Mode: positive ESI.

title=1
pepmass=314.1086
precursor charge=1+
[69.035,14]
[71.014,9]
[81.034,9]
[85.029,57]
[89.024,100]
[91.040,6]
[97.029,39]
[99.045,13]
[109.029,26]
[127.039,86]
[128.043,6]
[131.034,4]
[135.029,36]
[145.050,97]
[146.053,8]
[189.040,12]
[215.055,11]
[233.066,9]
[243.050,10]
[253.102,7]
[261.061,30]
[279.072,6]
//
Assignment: C10H20NO10+; most likely C10H16O10 as [M+NH4]+. No structure assigned. Estimated probability 0.98. Elutes at 1.4 min.
Chance of each structure for C10H16O10 [M+NH4]+: O=CC(OC(=O)C(O)CC(=O)O)C(O)C(O)C(O)CO 0.10 | O=C(CC(O)C(=O)O)OCC1OC(O)C(O)C(O)C1O (in silico) 0.09 | O=C(O)CC(O)C(=O)OCC1OC(O)C(O)C(O)C1O 0.07 | not listed 0.74
Peak formulas, by exact mass: 279.072: C10H15O9+ (loss of H2O + NH3) | 261.061: C10H13O8+ (loss of 2 H2O + NH3) | 243.050: C10H11O7+ (loss of H9NO3) | 233.066: C9H13O7+ (loss of CH7NO3) | 215.055: C9H11O6+ (loss of CH9NO4) | 189.040: C7H9O6+ | 145.050: C6H9O4+ | 135.029: C4H7O5+ | 131.034: C5H7O4+ | 127.039: C6H7O3+ | 109.029: C6H5O2+ | 99.045: C5H7O2+ | 97.029: C5H5O2+ | 91.040: C3H7O3+ | 89.024: C3H5O3+ | 85.029: C4H5O2+ | 81.034: C5H5O+ | 71.014: C3H3O2+ | 69.035: C4H5O+

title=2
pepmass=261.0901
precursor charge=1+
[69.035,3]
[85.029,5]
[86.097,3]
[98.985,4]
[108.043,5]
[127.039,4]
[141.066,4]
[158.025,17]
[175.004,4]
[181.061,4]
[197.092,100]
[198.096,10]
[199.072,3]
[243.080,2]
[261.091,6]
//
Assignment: Tentative composition C10H17N2O4S+. Estimated probability 0.59. Elutes at 1.5 min.
Peak formulas, by exact mass: 261.091: C10H17N2O4S+ precursor | 197.092: C9H13N2O3+ (loss of CH4OS) | 141.066: C6H9N2O2+ | 85.029: C4H5O2+

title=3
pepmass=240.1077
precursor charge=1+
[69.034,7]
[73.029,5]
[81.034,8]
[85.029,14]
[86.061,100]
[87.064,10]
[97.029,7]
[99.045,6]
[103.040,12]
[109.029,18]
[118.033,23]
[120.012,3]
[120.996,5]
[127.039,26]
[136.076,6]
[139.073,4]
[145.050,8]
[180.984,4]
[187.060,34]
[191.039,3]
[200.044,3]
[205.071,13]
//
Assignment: The ion is C8H18NO7+. Estimated probability 1.00. Elutes at 1.5 min.
Peak formulas, by exact mass: 205.071: C8H13O6+ (loss of H2O + NH3) | 187.060: C8H11O5+ (loss of 2 H2O + NH3) | 145.050: C6H9O4+ (loss of C2H9NO3) | 127.039: C6H7O3+ | 109.029: C6H5O2+ | 103.040: C4H7O3+ | 99.045: C5H7O2+ | 97.029: C5H5O2+ | 85.029: C4H5O2+ | 81.034: C5H5O+ | 73.029: C3H5O2+ | 69.034: C4H5O+

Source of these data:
Species: Fusarium fujikuroi
Acquired on: Q Exactive
This injection: medium: low-nitrogen ICI medium (6 mM NH4NO3); treatment: conditioned medium of R. solanacearum GMI1000 (ralsolamycin producer); material: culture extract
Title: Fusarium
Accession: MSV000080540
